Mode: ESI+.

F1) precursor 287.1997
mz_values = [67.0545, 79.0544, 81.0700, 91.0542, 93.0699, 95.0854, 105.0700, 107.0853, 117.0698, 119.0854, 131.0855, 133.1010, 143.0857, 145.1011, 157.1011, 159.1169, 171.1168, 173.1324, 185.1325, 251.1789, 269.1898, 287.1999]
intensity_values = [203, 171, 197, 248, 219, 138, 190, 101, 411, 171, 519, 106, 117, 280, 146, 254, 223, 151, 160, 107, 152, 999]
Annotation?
The ion is C19H27O2+. (p = 1.00). Retention time: 4.2 min.
Assigned peaks: 287.1999 precursor; 269.1898 C19H25O+ loss of H2O; 251.1789 C19H23+ loss of 2 H2O; 185.1325 C14H17+; 173.1324 C13H17+; 171.1168 C13H15+; 159.1169 C12H15+; 157.1011 C12H13+; 145.1011 C11H13+; 143.0857 C11H11+; 133.1010 C10H13+; 131.0855 C10H11+; 119.0854 C9H11+; 117.0698 C9H9+; 107.0853 C8H11+; 105.0700 C8H9+; 95.0854 C7H11+; 93.0699 C7H9+; 91.0542 C7H7+; 81.0700 C6H9+; 79.0544 C6H7+; 67.0545 C5H7+

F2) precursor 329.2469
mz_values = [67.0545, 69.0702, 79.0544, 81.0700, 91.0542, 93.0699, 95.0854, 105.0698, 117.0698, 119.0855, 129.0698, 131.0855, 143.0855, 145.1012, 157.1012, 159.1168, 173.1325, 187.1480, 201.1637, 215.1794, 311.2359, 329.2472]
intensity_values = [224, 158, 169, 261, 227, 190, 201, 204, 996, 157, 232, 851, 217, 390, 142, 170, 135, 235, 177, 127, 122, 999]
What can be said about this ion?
The ion is C22H33O2+. (p = 1.00). Retention time: 4.0 min.
Assigned peaks: 329.2472 precursor; 311.2359 C22H31O+ loss of H2O; 215.1794 C16H23+; 201.1637 C15H21+; 187.1480 C14H19+; 173.1325 C13H17+; 159.1168 C12H15+; 157.1012 C12H13+; 145.1012 C11H13+; 143.0855 C11H11+; 131.0855 C10H11+; 129.0698 C10H9+; 119.0855 C9H11+; 117.0698 C9H9+; 105.0698 C8H9+; 95.0854 C7H11+; 93.0699 C7H9+; 91.0542 C7H7+; 81.0700 C6H9+; 79.0544 C6H7+; 69.0702 C5H9+; 67.0545 C5H7+

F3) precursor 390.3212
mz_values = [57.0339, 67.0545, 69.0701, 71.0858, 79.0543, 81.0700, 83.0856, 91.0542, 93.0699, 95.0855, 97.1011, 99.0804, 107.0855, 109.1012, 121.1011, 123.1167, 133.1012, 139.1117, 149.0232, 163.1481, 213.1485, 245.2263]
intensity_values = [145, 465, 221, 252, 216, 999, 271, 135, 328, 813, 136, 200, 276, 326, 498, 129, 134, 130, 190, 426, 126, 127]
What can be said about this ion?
Ion C21H44NO5+, likely [M+NH4]+ of C21H40O5; structure open. (p = 0.94). Retention time: 3.8 min.
Assigned peaks: 245.2263 C18H29+; 213.1485 C12H21O3+; 163.1481 C12H19+; 139.1117 C9H15O+; 133.1012 C10H13+; 123.1167 C9H15+; 121.1011 C9H13+; 109.1012 C8H13+; 107.0855 C8H11+; 99.0804 C6H11O+; 97.1011 C7H13+; 95.0855 C7H11+; 93.0699 C7H9+; 91.0542 C7H7+; 83.0856 C6H11+; 81.0700 C6H9+; 79.0543 C6H7+; 71.0858 C5H11+; 69.0701 C5H9+; 67.0545 C5H7+; 57.0339 C3H5O+

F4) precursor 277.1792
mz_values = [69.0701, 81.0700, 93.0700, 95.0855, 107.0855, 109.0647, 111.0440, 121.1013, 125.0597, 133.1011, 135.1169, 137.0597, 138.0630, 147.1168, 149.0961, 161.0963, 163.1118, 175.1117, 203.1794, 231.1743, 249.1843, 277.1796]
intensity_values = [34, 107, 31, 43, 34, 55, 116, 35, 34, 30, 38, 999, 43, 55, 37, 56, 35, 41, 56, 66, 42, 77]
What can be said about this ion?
The ion is C17H25O3+. (p = 1.00). Retention time: 4.0 min.
Assigned peaks: 277.1796 precursor; 249.1843 C16H25O2+ loss of CO; 231.1743 C16H23O+ loss of CH2O2; 203.1794 C15H23+ loss of C2H2O3; 175.1117 C12H15O+; 161.0963 C11H13O+; 147.1168 C11H15+; 137.0597 C8H9O2+; 111.0440 C6H7O2+; 109.0647 C7H9O+; 95.0855 C7H11+; 81.0700 C6H9+

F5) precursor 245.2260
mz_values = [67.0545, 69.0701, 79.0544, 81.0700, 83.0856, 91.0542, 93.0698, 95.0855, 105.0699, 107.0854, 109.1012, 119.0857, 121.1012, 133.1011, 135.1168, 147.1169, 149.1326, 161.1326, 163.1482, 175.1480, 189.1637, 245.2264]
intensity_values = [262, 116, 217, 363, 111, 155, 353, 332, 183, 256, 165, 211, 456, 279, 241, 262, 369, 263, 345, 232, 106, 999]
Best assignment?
The ion is C18H29+. (p = 1.00). Retention time: 4.1 min.
Assigned peaks: 245.2264 precursor; 189.1637 C14H21+ loss of C4H8; 175.1480 C13H19+ loss of C5H10; 163.1482 C12H19+ loss of C6H10; 161.1326 C12H17+ loss of C6H12; 149.1326 C11H17+ loss of C7H12; 147.1169 C11H15+ loss of C7H14; 135.1168 C10H15+; 133.1011 C10H13+; 121.1012 C9H13+; 119.0857 C9H11+; 109.1012 C8H13+; 107.0854 C8H11+; 105.0699 C8H9+; 95.0855 C7H11+; 93.0698 C7H9+; 91.0542 C7H7+; 83.0856 C6H11+; 81.0700 C6H9+; 79.0544 C6H7+; 69.0701 C5H9+; 67.0545 C5H7+

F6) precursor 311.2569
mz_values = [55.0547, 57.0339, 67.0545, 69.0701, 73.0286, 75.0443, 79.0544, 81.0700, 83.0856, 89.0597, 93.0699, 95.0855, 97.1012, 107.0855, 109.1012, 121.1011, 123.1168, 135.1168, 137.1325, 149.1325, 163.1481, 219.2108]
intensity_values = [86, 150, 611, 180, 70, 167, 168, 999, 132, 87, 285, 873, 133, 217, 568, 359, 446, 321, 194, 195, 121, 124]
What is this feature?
The ion is C19H35O3+. Likely class: Fatty Acyls. (p = 1.00). Retention time: 3.8 min.
Assigned peaks: 219.2108 C16H27+ loss of C3H8O3; 163.1481 C12H19+; 149.1325 C11H17+; 137.1325 C10H17+; 135.1168 C10H15+; 123.1168 C9H15+; 121.1011 C9H13+; 109.1012 C8H13+; 107.0855 C8H11+; 97.1012 C7H13+; 95.0855 C7H11+; 93.0699 C7H9+; 83.0856 C6H11+; 81.0700 C6H9+; 79.0544 C6H7+; 75.0443 C3H7O2+; 73.0286 C3H5O2+; 69.0701 C5H9+; 67.0545 C5H7+; 57.0339 C3H5O+; 55.0547 C4H7+

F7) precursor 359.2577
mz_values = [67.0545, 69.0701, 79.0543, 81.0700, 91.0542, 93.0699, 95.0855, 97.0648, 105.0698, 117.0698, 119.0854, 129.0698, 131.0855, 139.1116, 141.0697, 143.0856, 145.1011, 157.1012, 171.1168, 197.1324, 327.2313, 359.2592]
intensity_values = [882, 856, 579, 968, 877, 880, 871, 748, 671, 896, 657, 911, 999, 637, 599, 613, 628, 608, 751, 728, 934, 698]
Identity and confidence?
The ion is C23H35O3+. (p = 1.00). Retention time: 3.9 min.
Assigned peaks: 359.2592 precursor; 327.2313 C22H31O2+ loss of CH4O; 197.1324 C15H17+; 171.1168 C13H15+; 157.1012 C12H13+; 145.1011 C11H13+; 143.0856 C11H11+; 141.0697 C11H9+; 139.1116 C9H15O+; 131.0855 C10H11+; 129.0698 C10H9+; 119.0854 C9H11+; 117.0698 C9H9+; 105.0698 C8H9+; 97.0648 C6H9O+; 95.0855 C7H11+; 93.0699 C7H9+; 91.0542 C7H7+; 81.0700 C6H9+; 79.0543 C6H7+; 69.0701 C5H9+; 67.0545 C5H7+

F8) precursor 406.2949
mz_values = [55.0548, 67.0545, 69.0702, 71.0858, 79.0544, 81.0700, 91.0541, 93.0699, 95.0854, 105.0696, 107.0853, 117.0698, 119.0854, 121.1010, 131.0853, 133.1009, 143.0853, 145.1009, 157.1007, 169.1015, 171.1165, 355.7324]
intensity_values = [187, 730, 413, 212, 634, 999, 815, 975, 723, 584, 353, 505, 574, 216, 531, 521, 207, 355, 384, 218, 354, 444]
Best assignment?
The ion is C24H40NO4+. (p = 1.00). Retention time: 4.1 min.
Assigned peaks: 171.1165 C13H15+; 169.1015 C13H13+; 157.1007 C12H13+; 145.1009 C11H13+; 143.0853 C11H11+; 133.1009 C10H13+; 131.0853 C10H11+; 121.1010 C9H13+; 119.0854 C9H11+; 117.0698 C9H9+; 107.0853 C8H11+; 105.0696 C8H9+; 95.0854 C7H11+; 93.0699 C7H9+; 91.0541 C7H7+; 81.0700 C6H9+; 79.0544 C6H7+; 71.0858 C5H11+; 69.0702 C5H9+; 67.0545 C5H7+; 55.0548 C4H7+

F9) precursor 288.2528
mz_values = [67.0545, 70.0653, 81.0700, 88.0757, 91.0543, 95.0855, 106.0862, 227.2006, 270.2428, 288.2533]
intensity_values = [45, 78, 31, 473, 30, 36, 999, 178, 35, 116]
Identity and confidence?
[M+H]+ of Lauryl diethanolamide (C16H33NO3); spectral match. CCCCCCCCCCCC(=O)N(CCO)CCO Chain, branch and double-bond positions are not determined. Retention time: 3.9 min.
Assigned peaks: 288.2533 precursor; 270.2428 C16H32NO2+ loss of H2O; 227.2006 C14H27O2+ loss of C2H7NO; 106.0862 C4H12NO2+; 95.0855 C7H11+; 88.0757 C4H10NO+; 81.0700 C6H9+; 70.0653 C4H8N+; 67.0545 C5H7+

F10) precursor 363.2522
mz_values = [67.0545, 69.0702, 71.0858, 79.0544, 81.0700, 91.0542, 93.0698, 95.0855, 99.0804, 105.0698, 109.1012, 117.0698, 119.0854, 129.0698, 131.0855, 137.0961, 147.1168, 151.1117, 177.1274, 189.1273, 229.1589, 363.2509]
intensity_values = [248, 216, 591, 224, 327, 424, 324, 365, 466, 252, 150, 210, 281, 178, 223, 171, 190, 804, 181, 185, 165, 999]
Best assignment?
The ion is C22H35O4+. (p = 1.00). Retention time: 4.1 min.
Assigned peaks: 363.2509 precursor; 229.1589 C16H21O+; 189.1273 C13H17O+; 177.1274 C12H17O+; 151.1117 C10H15O+; 147.1168 C11H15+; 137.0961 C9H13O+; 131.0855 C10H11+; 129.0698 C10H9+; 119.0854 C9H11+; 117.0698 C9H9+; 109.1012 C8H13+; 105.0698 C8H9+; 99.0804 C6H11O+; 95.0855 C7H11+; 93.0698 C7H9+; 91.0542 C7H7+; 81.0700 C6H9+; 79.0544 C6H7+; 71.0858 C5H11+; 69.0702 C5H9+; 67.0545 C5H7+

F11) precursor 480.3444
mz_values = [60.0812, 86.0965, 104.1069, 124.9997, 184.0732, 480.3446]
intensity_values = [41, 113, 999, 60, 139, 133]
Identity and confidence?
The ion is C24H51NO6P+. (p = 1.00). Retention time: 4.1 min.
Assigned peaks: 480.3446 precursor; 184.0732 C5H15NO4P+; 124.9997 C2H6O4P+; 104.1069 C5H14NO+; 86.0965 C5H12N+; 60.0812 C3H10N+

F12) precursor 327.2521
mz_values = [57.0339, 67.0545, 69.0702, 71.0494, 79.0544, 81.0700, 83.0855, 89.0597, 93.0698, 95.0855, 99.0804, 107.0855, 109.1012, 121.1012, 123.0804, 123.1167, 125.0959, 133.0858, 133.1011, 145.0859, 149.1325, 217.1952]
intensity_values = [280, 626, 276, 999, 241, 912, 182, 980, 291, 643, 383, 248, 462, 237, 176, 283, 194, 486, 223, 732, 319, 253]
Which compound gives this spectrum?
Ion C19H35O4+, likely [M+H]+ of C19H34O4; structure open. (p = 0.75). Retention time: 3.9 min.
Assigned peaks: 217.1952 C16H25+; 149.1325 C11H17+; 145.0859 C7H13O3+; 133.1011 C10H13+; 125.0959 C8H13O+; 123.1167 C9H15+; 123.0804 C8H11O+; 121.1012 C9H13+; 109.1012 C8H13+; 107.0855 C8H11+; 99.0804 C6H11O+; 95.0855 C7H11+; 93.0698 C7H9+; 83.0855 C6H11+; 81.0700 C6H9+; 79.0544 C6H7+; 71.0494 C4H7O+; 69.0702 C5H9+; 67.0545 C5H7+; 57.0339 C3H5O+

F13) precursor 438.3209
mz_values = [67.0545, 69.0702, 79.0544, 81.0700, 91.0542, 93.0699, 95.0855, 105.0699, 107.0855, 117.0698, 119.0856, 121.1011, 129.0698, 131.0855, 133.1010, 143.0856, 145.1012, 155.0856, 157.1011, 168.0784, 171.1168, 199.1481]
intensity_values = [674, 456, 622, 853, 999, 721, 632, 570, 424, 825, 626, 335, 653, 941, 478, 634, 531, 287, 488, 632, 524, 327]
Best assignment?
The ion is C25H44NO5+. (p = 0.99). Retention time: 4.0 min.
Assigned peaks: 199.1481 C15H19+; 171.1168 C13H15+; 168.0784 C9H12O3+•; 157.1011 C12H13+; 155.0856 C12H11+; 145.1012 C11H13+; 143.0856 C11H11+; 133.1010 C10H13+; 131.0855 C10H11+; 129.0698 C10H9+; 121.1011 C9H13+; 119.0856 C9H11+; 117.0698 C9H9+; 107.0855 C8H11+; 105.0699 C8H9+; 95.0855 C7H11+; 93.0699 C7H9+; 91.0542 C7H7+; 81.0700 C6H9+; 79.0544 C6H7+; 69.0702 C5H9+; 67.0545 C5H7+

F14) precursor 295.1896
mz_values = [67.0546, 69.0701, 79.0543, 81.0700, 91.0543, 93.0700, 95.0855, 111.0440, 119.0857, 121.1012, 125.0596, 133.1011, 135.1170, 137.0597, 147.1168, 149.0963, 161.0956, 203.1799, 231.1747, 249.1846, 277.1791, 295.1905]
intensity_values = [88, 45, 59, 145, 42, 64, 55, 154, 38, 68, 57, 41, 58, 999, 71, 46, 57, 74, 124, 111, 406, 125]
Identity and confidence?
The ion is C17H27O4+. (p = 0.99). Retention time: 4.1 min.
Assigned peaks: 295.1905 precursor; 277.1791 C17H25O3+ loss of H2O; 249.1846 C16H25O2+ loss of CH2O2; 231.1747 C16H23O+ loss of CH2O2 + H2O; 203.1799 C15H23+ loss of C2H4O4; 161.0956 C11H13O+; 149.0963 C10H13O+; 147.1168 C11H15+; 137.0597 C8H9O2+; 135.1170 C10H15+; 133.1011 C10H13+; 125.0596 C7H9O2+; 121.1012 C9H13+; 111.0440 C6H7O2+; 95.0855 C7H11+; 93.0700 C7H9+; 91.0543 C7H7+; 81.0700 C6H9+; 79.0543 C6H7+; 69.0701 C5H9+; 67.0546 C5H7+

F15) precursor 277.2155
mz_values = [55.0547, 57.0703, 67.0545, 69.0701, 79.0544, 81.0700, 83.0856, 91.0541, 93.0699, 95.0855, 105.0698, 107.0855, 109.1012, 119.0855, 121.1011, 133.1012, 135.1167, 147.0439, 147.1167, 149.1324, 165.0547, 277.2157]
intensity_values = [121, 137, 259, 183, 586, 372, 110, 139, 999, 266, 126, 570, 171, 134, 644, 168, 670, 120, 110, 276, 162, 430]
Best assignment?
Lipid FA 18:3;O (C18H30O3, [M+H-H2O]+), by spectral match. Retention time: 4.1 min.
Assigned peaks: 277.2157 precursor; 149.1324 C11H17+; 147.1167 C11H15+; 135.1167 C10H15+; 133.1012 C10H13+; 121.1011 C9H13+; 119.0855 C9H11+; 109.1012 C8H13+; 107.0855 C8H11+; 105.0698 C8H9+; 95.0855 C7H11+; 93.0699 C7H9+; 91.0541 C7H7+; 83.0856 C6H11+; 81.0700 C6H9+; 79.0544 C6H7+; 69.0701 C5H9+; 67.0545 C5H7+; 57.0703 C4H9+; 55.0547 C4H7+

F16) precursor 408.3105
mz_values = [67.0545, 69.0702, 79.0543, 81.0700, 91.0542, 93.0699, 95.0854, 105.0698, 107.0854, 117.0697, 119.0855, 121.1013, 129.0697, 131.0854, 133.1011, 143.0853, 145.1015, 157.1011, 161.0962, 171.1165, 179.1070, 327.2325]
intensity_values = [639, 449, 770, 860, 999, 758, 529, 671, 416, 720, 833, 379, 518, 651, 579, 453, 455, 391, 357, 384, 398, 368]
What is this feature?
The ion is C24H42NO4+. (p = 1.00). Retention time: 3.8 min.
Assigned peaks: 327.2325 C22H31O2+ loss of C2H11NO2; 179.1070 C11H15O2+; 171.1165 C13H15+; 161.0962 C11H13O+; 157.1011 C12H13+; 145.1015 C11H13+; 143.0853 C11H11+; 133.1011 C10H13+; 131.0854 C10H11+; 129.0697 C10H9+; 121.1013 C9H13+; 119.0855 C9H11+; 117.0697 C9H9+; 107.0854 C8H11+; 105.0698 C8H9+; 95.0854 C7H11+; 93.0699 C7H9+; 91.0542 C7H7+; 81.0700 C6H9+; 79.0543 C6H7+; 69.0702 C5H9+; 67.0545 C5H7+

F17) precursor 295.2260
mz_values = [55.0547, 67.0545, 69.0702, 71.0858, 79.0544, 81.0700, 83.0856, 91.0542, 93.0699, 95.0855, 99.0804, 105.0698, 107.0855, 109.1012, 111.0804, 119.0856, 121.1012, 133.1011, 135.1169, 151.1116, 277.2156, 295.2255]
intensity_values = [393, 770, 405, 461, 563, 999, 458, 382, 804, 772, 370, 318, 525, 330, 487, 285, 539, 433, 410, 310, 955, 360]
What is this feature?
The ion is C18H31O3+. (p = 1.00). Retention time: 3.9 min.
Assigned peaks: 295.2255 precursor; 277.2156 C18H29O2+ loss of H2O; 151.1116 C10H15O+; 135.1169 C10H15+; 133.1011 C10H13+; 121.1012 C9H13+; 119.0856 C9H11+; 111.0804 C7H11O+; 109.1012 C8H13+; 107.0855 C8H11+; 105.0698 C8H9+; 99.0804 C6H11O+; 95.0855 C7H11+; 93.0699 C7H9+; 91.0542 C7H7+; 83.0856 C6H11+; 81.0700 C6H9+; 79.0544 C6H7+; 71.0858 C5H11+; 69.0702 C5H9+; 67.0545 C5H7+; 55.0547 C4H7+

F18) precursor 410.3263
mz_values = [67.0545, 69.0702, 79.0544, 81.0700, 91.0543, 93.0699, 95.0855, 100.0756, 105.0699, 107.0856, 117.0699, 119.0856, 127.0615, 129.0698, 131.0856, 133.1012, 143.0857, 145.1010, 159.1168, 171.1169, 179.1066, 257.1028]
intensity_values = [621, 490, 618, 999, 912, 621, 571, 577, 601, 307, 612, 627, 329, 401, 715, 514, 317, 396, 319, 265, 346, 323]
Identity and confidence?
The ion is C24H44NO4+. (p = 1.00). Retention time: 4.0 min.
Assigned peaks: 179.1066 C11H15O2+; 171.1169 C13H15+; 159.1168 C12H15+; 145.1010 C11H13+; 143.0857 C11H11+; 133.1012 C10H13+; 131.0856 C10H11+; 129.0698 C10H9+; 119.0856 C9H11+; 117.0699 C9H9+; 107.0856 C8H11+; 105.0699 C8H9+; 95.0855 C7H11+; 93.0699 C7H9+; 91.0543 C7H7+; 81.0700 C6H9+; 79.0544 C6H7+; 69.0702 C5H9+; 67.0545 C5H7+

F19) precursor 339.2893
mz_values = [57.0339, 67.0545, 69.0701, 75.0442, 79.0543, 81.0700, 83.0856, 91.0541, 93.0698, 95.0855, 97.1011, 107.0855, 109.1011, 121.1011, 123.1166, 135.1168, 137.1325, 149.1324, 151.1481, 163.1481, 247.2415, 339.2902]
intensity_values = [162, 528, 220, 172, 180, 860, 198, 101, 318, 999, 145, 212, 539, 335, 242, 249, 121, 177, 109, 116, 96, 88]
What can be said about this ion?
The ion is C21H39O3+. (p = 1.00). Retention time: 4.2 min.
Assigned peaks: 339.2902 precursor; 247.2415 C18H31+ loss of C3H8O3; 163.1481 C12H19+; 151.1481 C11H19+; 149.1324 C11H17+; 137.1325 C10H17+; 135.1168 C10H15+; 123.1166 C9H15+; 121.1011 C9H13+; 109.1011 C8H13+; 107.0855 C8H11+; 97.1011 C7H13+; 95.0855 C7H11+; 93.0698 C7H9+; 91.0541 C7H7+; 83.0856 C6H11+; 81.0700 C6H9+; 79.0543 C6H7+; 75.0442 C3H7O2+; 69.0701 C5H9+; 67.0545 C5H7+; 57.0339 C3H5O+

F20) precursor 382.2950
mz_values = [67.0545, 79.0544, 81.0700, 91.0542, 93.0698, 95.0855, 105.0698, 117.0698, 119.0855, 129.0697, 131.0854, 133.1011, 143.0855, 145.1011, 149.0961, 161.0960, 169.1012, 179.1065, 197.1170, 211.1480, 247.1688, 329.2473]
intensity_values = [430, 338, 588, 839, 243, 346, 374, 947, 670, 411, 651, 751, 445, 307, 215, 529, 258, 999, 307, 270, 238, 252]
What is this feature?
The ion is C22H40NO4+. (p = 0.93). Retention time: 4.0 min.
Assigned peaks: 329.2473 C22H33O2+ loss of 2 H2O + NH3; 197.1170 C11H17O3+; 179.1065 C11H15O2+; 169.1012 C13H13+; 161.0960 C11H13O+; 149.0961 C10H13O+; 145.1011 C11H13+; 143.0855 C11H11+; 133.1011 C10H13+; 131.0854 C10H11+; 129.0697 C10H9+; 119.0855 C9H11+; 117.0698 C9H9+; 105.0698 C8H9+; 95.0855 C7H11+; 93.0698 C7H9+; 91.0542 C7H7+; 81.0700 C6H9+; 79.0544 C6H7+; 67.0545 C5H7+

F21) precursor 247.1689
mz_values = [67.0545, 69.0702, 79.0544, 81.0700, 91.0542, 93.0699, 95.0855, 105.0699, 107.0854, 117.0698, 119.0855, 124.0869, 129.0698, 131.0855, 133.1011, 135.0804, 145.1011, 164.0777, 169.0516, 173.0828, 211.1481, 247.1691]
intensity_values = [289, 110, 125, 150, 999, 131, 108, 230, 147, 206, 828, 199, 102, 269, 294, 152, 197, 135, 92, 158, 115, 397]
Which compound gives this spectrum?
The ion is C16H23O2+. (p = 1.00). Retention time: 3.8 min.
Assigned peaks: 247.1691 precursor; 211.1481 C16H19+ loss of 2 H2O; 145.1011 C11H13+; 135.0804 C9H11O+; 133.1011 C10H13+; 131.0855 C10H11+; 129.0698 C10H9+; 119.0855 C9H11+; 117.0698 C9H9+; 107.0854 C8H11+; 105.0699 C8H9+; 95.0855 C7H11+; 93.0699 C7H9+; 91.0542 C7H7+; 81.0700 C6H9+; 79.0544 C6H7+; 69.0702 C5H9+; 67.0545 C5H7+

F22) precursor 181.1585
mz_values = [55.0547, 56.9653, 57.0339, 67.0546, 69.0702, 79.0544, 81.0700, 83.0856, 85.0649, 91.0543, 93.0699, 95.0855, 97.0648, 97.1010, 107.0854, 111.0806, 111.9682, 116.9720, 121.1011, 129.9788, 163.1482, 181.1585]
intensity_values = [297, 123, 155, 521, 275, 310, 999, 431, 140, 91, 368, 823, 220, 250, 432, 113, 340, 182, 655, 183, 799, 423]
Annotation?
The ion is C12H21O+. (p = 1.00). Retention time: 3.8 min.
Assigned peaks: 181.1585 precursor; 163.1482 C12H19+ loss of H2O; 121.1011 C9H13+ loss of C3H8O; 111.0806 C7H11O+ loss of C5H10; 107.0854 C8H11+ loss of C4H10O; 97.1010 C7H13+ loss of C5H8O; 97.0648 C6H9O+ loss of C6H12; 95.0855 C7H11+ loss of C5H10O; 93.0699 C7H9+ loss of C5H12O; 91.0543 C7H7+ loss of C5H14O; 85.0649 C5H9O+ loss of C7H12; 83.0856 C6H11+ loss of C6H10O; 81.0700 C6H9+; 79.0544 C6H7+; 69.0702 C5H9+; 67.0546 C5H7+; 57.0339 C3H5O+; 55.0547 C4H7+

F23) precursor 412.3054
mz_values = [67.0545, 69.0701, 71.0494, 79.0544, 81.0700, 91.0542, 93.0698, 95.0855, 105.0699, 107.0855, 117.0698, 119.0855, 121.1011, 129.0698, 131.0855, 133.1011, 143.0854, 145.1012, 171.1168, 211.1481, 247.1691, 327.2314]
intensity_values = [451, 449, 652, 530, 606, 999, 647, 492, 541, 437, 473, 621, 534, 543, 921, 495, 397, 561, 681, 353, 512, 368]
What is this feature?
The ion is C23H42NO5+. (p = 0.90). Retention time: 3.8 min.
Assigned peaks: 327.2314 C22H31O2+ loss of CH11NO3; 211.1481 C16H19+; 171.1168 C13H15+; 145.1012 C11H13+; 143.0854 C11H11+; 133.1011 C10H13+; 131.0855 C10H11+; 129.0698 C10H9+; 121.1011 C9H13+; 119.0855 C9H11+; 117.0698 C9H9+; 107.0855 C8H11+; 105.0699 C8H9+; 95.0855 C7H11+; 93.0698 C7H9+; 91.0542 C7H7+; 81.0700 C6H9+; 79.0544 C6H7+; 71.0494 C4H7O+; 69.0701 C5H9+; 67.0545 C5H7+

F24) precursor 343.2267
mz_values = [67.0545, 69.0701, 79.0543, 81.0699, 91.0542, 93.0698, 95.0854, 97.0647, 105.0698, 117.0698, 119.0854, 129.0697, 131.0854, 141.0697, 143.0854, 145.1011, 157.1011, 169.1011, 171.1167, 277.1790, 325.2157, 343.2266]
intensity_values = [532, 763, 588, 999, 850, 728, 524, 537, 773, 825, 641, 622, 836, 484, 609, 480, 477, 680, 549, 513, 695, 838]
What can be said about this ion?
The ion is C22H31O3+. (p = 1.00). Retention time: 4.1 min.
Assigned peaks: 343.2266 precursor; 325.2157 C22H29O2+ loss of H2O; 277.1790 C17H25O3+ loss of C5H6; 171.1167 C13H15+; 169.1011 C13H13+; 157.1011 C12H13+; 145.1011 C11H13+; 143.0854 C11H11+; 141.0697 C11H9+; 131.0854 C10H11+; 129.0697 C10H9+; 119.0854 C9H11+; 117.0698 C9H9+; 105.0698 C8H9+; 97.0647 C6H9O+; 95.0854 C7H11+; 93.0698 C7H9+; 91.0542 C7H7+; 81.0699 C6H9+; 79.0543 C6H7+; 69.0701 C5H9+; 67.0545 C5H7+

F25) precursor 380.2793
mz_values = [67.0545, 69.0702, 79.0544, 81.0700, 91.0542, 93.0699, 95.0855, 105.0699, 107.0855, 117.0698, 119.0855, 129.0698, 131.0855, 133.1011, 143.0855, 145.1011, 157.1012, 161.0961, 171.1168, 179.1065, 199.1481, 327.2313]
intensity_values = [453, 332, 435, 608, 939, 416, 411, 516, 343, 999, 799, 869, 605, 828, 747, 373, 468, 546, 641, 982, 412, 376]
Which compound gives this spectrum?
Ion C22H38NO4+, likely [M+NH4]+ of C22H34O4; structure open. (p = 0.87). Retention time: 3.8 min.
Assigned peaks: 327.2313 C22H31O2+ loss of 2 H2O + NH3; 199.1481 C15H19+; 179.1065 C11H15O2+; 171.1168 C13H15+; 161.0961 C11H13O+; 157.1012 C12H13+; 145.1011 C11H13+; 143.0855 C11H11+; 133.1011 C10H13+; 131.0855 C10H11+; 129.0698 C10H9+; 119.0855 C9H11+; 117.0698 C9H9+; 107.0855 C8H11+; 105.0699 C8H9+; 95.0855 C7H11+; 93.0699 C7H9+; 91.0542 C7H7+; 81.0700 C6H9+; 79.0544 C6H7+; 69.0702 C5H9+; 67.0545 C5H7+

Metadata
Source given for the study: environmental samples
Acquired on: Q Exactive
Preparation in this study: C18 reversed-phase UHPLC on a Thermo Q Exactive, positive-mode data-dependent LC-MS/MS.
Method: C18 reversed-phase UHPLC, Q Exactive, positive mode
Project: EMP 500 Metabolomics
Keywords: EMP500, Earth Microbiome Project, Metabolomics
